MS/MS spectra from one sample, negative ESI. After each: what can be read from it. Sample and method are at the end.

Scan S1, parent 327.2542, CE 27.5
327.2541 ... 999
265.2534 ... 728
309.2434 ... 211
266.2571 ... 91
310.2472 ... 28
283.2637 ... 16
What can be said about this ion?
Ion C19H35O4-, likely [M-H]- of C19H36O4; structure open. Class: Fatty Acyls. Confidence 0.99.
Ranked candidates for C19H36O4 [M-H]-: Nonadecandioic acid, O=C(O)CCCCCCCCCCCCCCCCCC(=O)O (0.45); 4-propan-2-ylhexadecanedioic acid, CC(C)C(CCCCCCCCCCCC(=O)O)CCC(=O)O (0.04); something else (0.51)

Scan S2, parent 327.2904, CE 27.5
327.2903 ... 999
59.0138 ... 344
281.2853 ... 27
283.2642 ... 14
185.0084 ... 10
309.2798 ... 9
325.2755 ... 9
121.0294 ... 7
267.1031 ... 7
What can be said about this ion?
Tentative composition C20H39O3-. Confidence 0.81.

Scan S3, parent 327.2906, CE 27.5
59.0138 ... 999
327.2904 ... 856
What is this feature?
Composition C20H39O3-; not identified further. Confidence 1.00.

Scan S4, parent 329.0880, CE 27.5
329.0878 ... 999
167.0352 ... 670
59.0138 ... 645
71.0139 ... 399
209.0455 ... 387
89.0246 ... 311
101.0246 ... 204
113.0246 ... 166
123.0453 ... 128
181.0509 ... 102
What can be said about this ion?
Composition C14H17O9-; not identified further. Confidence 1.00.

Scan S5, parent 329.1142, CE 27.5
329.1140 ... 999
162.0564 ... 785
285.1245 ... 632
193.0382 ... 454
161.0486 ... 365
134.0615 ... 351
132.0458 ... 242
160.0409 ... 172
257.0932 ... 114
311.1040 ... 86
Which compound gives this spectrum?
Ion C17H17N2O5-, likely [M-H]- of C17H18N2O5; structure open. Confidence 0.98.

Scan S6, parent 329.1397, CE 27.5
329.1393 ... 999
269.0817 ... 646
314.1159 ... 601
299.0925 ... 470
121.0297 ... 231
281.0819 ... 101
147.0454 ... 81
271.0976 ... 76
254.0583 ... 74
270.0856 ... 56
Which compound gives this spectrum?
Composition C19H21O5-; not identified further. Confidence 1.00.

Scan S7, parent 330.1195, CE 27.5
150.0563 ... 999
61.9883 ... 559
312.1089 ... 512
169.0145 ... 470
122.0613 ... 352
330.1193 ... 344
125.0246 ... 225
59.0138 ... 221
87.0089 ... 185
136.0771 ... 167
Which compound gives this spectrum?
Composition C14H20NO8-; not identified further. Confidence 0.98.

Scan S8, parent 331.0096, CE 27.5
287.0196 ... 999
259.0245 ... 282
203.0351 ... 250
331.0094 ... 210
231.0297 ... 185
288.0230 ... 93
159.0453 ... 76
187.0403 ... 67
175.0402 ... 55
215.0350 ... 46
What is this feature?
Ion C15H7O9-, likely [M-H]- of C15H8O9; structure open. Confidence 1.00.

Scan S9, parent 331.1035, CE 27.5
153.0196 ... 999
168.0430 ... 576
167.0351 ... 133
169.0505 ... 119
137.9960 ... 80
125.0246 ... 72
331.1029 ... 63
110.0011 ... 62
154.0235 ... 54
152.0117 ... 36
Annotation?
Composition C14H19O9-; not identified further. Class: Organooxygen compounds. Confidence 1.00.

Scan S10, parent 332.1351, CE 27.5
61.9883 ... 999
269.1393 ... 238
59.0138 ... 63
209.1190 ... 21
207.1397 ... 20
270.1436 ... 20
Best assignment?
Formula only (level 4): ion C14H22NO8-; adduct uncertain.

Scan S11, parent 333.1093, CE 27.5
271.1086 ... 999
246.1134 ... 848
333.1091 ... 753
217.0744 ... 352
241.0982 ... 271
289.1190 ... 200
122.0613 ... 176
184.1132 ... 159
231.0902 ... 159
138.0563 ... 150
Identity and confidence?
Ion C16H17N2O6-, likely [M-H]- of C16H18N2O6; structure open. Confidence 0.99.

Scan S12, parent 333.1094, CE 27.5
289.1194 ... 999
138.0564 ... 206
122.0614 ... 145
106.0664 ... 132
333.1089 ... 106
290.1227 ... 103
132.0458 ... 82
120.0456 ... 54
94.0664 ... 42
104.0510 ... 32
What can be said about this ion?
Ion C16H17N2O6-, likely [M-H]- of C16H18N2O6; structure open. Confidence 0.98.

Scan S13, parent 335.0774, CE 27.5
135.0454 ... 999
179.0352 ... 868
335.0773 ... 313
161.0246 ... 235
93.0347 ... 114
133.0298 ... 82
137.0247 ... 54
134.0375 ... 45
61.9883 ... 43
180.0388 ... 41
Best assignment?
Ion C16H15O8-, likely [M-H]- of C16H16O8; structure open. Class: Cinnamic acids and derivatives. Confidence 1.00.
Ranked candidates for C16H16O8 [M-H]-: Dattelic acid, O=C(C=Cc1ccc(O)c(O)c1)OC1CC(C(=O)O)=CC(O)C1O (0.30); O=C(C=Cc1ccc(O)c(O)c1)OC12CC(O)C(O)C(C1)OC2=O (0.10); 3-Caffeoylquinic acid lactone, O=C(C=Cc1ccc(O)c(O)c1)OC1CC2(O)CC(OC2=O)C1O (0.05); 4-o-caffeoylshikimic acid, O=C(C=Cc1ccc(O)c(O)c1)OC1C(O)C=C(C(=O)O)CC1O (0.05); O=C(C=Cc1ccc(O)c(O)c1)OC1CC2(O)CC(O)C1OC2=O (0.04); something else (0.46)

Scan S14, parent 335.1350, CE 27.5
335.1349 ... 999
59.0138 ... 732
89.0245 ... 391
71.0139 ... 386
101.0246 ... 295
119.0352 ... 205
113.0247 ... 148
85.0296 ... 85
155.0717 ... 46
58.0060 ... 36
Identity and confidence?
Ion C14H23O9-, likely [M-H]- of C14H24O9; structure open. Confidence 0.99.

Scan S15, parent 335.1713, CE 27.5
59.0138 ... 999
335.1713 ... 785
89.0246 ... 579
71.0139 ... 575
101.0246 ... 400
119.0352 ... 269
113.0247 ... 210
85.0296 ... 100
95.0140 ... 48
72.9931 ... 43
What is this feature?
Ion C15H27O8-, likely [M-H]- of C15H28O8; structure open. Class: Fatty Acyls. Confidence 0.99.

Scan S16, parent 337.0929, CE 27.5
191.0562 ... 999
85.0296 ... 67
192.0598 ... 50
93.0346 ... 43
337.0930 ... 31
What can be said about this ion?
Level 3: C16H18O8 | [M-H]- | 1,3,4-trihydroxy-5-[(E)-3-(4-hydroxyphenyl)prop-2-enoyl]oxycyclohexane-1-carboxylic acid or isomer | O=C(C=Cc1ccc(O)cc1)OC1CC(O)(C(=O)O)CC(O)C1O.

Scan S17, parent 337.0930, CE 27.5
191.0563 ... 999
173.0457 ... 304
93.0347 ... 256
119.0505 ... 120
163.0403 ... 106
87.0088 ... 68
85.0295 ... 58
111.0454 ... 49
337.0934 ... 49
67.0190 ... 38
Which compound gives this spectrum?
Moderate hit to 1,3,4-trihydroxy-5-[(E)-3-(4-hydroxyphenyl)prop-2-enoyl]oxycyclohexane-1-carboxylic acid, O=C(C=Cc1ccc(O)cc1)OC1CC(O)(C(=O)O)CC(O)C1O; C16H18O8 as [M-H]-. The formula is firmer than the structure. (Organic oxygen compounds / Organooxygen compounds).

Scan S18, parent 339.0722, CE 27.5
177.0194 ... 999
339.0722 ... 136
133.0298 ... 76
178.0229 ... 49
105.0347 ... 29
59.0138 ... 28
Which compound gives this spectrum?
Esculin, C15H16O9, [M-H]-, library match (level 2). SMILES O=c1ccc2cc(OC3OC(CO)C(O)C(O)C3O)c(O)cc2o1 Ambiguous: Cichoriin (O=c1ccc2cc(O)c(OC3OC(CO)C(O)C(O)C3O)cc2o1) fits too. Class: Coumarins and derivatives.

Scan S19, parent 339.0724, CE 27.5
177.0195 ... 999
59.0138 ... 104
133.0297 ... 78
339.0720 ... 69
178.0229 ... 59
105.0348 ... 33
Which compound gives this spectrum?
[M-H]- of Esculin (C15H16O9); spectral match. O=c1ccc2cc(OC3OC(CO)C(O)C(O)C3O)c(O)cc2o1 The spectrum does not separate it from Cichoriin (O=c1ccc2cc(O)c(OC3OC(CO)C(O)C(O)C3O)cc2o1). Class: Phenylpropanoids and polyketides / Coumarins and derivatives.

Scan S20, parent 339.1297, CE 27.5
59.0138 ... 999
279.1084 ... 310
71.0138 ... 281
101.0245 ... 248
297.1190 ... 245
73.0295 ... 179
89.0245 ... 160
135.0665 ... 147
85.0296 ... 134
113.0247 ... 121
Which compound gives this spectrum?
Composition C13H23O10-; not identified further. Confidence 1.00.

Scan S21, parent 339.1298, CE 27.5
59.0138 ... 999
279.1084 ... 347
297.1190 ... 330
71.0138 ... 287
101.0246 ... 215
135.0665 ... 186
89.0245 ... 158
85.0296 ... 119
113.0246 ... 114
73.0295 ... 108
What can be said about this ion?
Composition C13H23O10-; not identified further. Confidence 1.00.

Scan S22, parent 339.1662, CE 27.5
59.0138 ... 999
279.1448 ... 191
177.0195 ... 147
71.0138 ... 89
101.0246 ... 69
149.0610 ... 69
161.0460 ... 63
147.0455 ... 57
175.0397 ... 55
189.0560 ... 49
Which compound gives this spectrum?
Ion C14H27O9-, likely [M+CH3COO]- of C12H24O7; structure open. Confidence 0.91.

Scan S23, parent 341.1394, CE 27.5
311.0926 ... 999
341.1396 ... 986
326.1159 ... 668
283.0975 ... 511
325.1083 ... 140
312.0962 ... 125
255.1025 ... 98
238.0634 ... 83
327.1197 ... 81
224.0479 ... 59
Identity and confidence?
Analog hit: 3-(3,4-dimethoxyphenyl)-6-hydroxy-4-methyl-2H-chromen-2-one | COc1ccc(-c2c(C)c3cc(O)ccc3oc2=O)cc1OC | [M-H]- | delta +30.0470 | +C2H6. Formula C20H22O5, [M-H]-. The scaffold is a hypothesis.

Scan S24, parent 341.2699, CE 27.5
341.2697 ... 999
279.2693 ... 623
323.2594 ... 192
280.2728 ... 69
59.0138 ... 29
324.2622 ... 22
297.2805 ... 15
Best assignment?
Ion C20H37O4-, likely [M-H]- of C20H38O4; structure open. Class: Fatty Acyls. Confidence 0.99.
Ranked candidates for C20H38O4 [M-H]-: Eicosanedioic acid, O=C(O)CCCCCCCCCCCCCCCCCCC(=O)O (0.29); 2,6,10,14-tetramethylhexadecanedioic acid, CC(CCCC(C)CCCC(C)C(=O)O)CCCC(C)CC(=O)O (0.08); something else (0.63)

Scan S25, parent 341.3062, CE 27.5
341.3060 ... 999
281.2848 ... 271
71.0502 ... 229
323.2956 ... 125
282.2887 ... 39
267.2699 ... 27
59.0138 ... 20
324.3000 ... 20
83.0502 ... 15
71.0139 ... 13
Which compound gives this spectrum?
Composition C21H41O3-; not identified further. Confidence 1.00.

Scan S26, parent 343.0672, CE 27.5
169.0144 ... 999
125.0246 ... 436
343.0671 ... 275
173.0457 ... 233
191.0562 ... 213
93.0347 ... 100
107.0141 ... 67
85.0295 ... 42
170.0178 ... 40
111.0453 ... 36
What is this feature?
Composition C14H15O10-; not identified further. Confidence 1.00.

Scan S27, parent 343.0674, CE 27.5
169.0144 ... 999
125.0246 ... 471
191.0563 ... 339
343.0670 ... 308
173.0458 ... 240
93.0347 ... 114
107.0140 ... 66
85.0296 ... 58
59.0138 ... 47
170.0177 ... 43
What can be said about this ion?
Composition C14H15O10-; not identified further. Class: Organooxygen compounds. Confidence 1.00.

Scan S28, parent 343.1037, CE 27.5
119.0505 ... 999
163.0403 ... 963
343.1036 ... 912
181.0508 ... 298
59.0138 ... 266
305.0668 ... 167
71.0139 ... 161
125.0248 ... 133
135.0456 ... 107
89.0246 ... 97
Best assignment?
Ion C15H19O9-, likely [M-H]- of C15H20O9; structure open. Confidence 0.96.

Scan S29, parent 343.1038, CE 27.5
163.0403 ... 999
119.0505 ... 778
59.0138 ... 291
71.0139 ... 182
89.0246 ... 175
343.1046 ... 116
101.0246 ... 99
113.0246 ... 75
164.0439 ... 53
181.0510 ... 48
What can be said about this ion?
Ion C15H19O9-, likely [M-H]- of C15H20O9; structure open. Confidence 0.99.

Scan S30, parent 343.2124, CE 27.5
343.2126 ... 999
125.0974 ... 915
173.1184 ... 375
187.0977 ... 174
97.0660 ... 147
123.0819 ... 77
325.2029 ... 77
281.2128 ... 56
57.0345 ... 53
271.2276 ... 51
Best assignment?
Ion C18H31O6-, likely [M-H]- of C18H32O6; structure open. Confidence 1.00.
Ranked candidates for C18H32O6 [M-H]-: O=C(O)CCCCCCCCOC(=O)CCCCCCCC(=O)O (in silico) (0.19); something else (0.81)

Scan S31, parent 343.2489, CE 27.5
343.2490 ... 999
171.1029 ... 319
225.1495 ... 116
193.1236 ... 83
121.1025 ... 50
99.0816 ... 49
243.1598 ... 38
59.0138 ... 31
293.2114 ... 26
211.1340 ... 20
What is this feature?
Ion C19H35O5-, likely [M-H]- of C19H36O5; structure open. Class: Fatty Acyls. Confidence 1.00.
Ranked candidates for C19H36O5 [M-H]-: 9,13-dihydroxy-12-methoxyoctadec-10-enoic acid, CCCCCC(O)C(C=CC(O)CCCCCCCC(=O)O)OC (0.30); 9,13-dihydroxy-10-methoxyoctadec-11-enoic acid, CCCCCC(O)C=CC(OC)C(O)CCCCCCCC(=O)O (0.05); 12,13-dihydroxy-11-methoxy-9-octadecenoic acid, CCCCCC(O)C(O)C(C=CCCCCCCCC(=O)O)OC (0.04); something else (0.61)

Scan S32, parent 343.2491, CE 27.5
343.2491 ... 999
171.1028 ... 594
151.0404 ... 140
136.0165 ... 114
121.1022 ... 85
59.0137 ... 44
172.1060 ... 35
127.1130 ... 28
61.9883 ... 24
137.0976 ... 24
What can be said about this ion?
Ion C19H35O5-, likely [M-H]- of C19H36O5; structure open. Class: Fatty Acyls. Confidence 0.94.
Ranked candidates for C19H36O5 [M-H]-: 9,13-dihydroxy-10-methoxyoctadec-11-enoic acid, CCCCCC(O)C=CC(OC)C(O)CCCCCCCC(=O)O (0.30); 9,12-dihydroxy-13-methoxyoctadec-10-enoic acid, CCCCCC(OC)C(O)C=CC(O)CCCCCCCC(=O)O (0.06); 9,13-dihydroxy-12-methoxyoctadec-10-enoic acid, CCCCCC(O)C(C=CC(O)CCCCCCCC(=O)O)OC (0.05); something else (0.59)

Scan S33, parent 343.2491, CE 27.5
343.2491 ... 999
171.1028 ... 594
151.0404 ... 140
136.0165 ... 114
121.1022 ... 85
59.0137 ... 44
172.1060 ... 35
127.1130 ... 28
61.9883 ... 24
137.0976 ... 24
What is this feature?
Ion C19H35O5-, likely [M-H]- of C19H36O5; structure open. Class: Fatty Acyls. Confidence 0.94.
Ranked candidates for C19H36O5 [M-H]-: 9,13-dihydroxy-10-methoxyoctadec-11-enoic acid, CCCCCC(O)C=CC(OC)C(O)CCCCCCCC(=O)O (0.30); 9,12-dihydroxy-13-methoxyoctadec-10-enoic acid, CCCCCC(OC)C(O)C=CC(O)CCCCCCCC(=O)O (0.06); 9,13-dihydroxy-12-methoxyoctadec-10-enoic acid, CCCCCC(O)C(C=CC(O)CCCCCCCC(=O)O)OC (0.05); something else (0.59)

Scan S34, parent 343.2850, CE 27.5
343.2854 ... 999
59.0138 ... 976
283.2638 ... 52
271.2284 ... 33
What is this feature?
Ion C20H39O4-, likely [M-H]- of C20H40O4; structure open. Confidence 0.87.

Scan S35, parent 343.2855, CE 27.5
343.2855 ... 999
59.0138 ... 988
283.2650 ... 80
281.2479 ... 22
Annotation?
Ion C20H39O4-, likely [M-H]- of C20H40O4; structure open. Confidence 0.99.
Ranked candidates for C20H40O4 [M-H]-: 3,20-dihydroxyicosanoic acid, O=C(O)CC(O)CCCCCCCCCCCCCCCCCO (0.13); 3,8-dihydroxyicosanoic acid, CCCCCCCCCCCCC(O)CCCCC(O)CC(=O)O (0.12); 19-dihydroxyicosanoic acid, CC(O)CCCCCCCCCCCCCCCC(O)CC(=O)O (0.03); something else (0.72)

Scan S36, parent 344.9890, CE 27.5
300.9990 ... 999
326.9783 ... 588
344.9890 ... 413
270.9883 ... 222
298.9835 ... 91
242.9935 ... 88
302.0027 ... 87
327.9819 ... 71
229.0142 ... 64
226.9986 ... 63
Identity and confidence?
Composition C15H5O10-; not identified further. Confidence 1.00.

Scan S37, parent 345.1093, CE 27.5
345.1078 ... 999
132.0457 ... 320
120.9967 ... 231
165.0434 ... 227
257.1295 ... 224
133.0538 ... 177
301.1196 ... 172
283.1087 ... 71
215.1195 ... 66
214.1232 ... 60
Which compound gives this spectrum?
Ion C17H17N2O6-, likely [M-H]- of C17H18N2O6; structure open. Confidence 0.95.

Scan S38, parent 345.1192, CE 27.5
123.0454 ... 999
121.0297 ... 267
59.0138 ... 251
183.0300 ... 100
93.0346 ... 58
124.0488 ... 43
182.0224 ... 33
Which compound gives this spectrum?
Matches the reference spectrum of Salicin. Formula C13H18O7, ion [M+CH3COO]-, structure OCc1ccccc1OC1OC(CO)C(O)C(O)C1O. No standard was run, so an isomer is possible.

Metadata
Source given for the study: Quercus aliena var. acutiserrata
MS platform: Q Exactive
Project: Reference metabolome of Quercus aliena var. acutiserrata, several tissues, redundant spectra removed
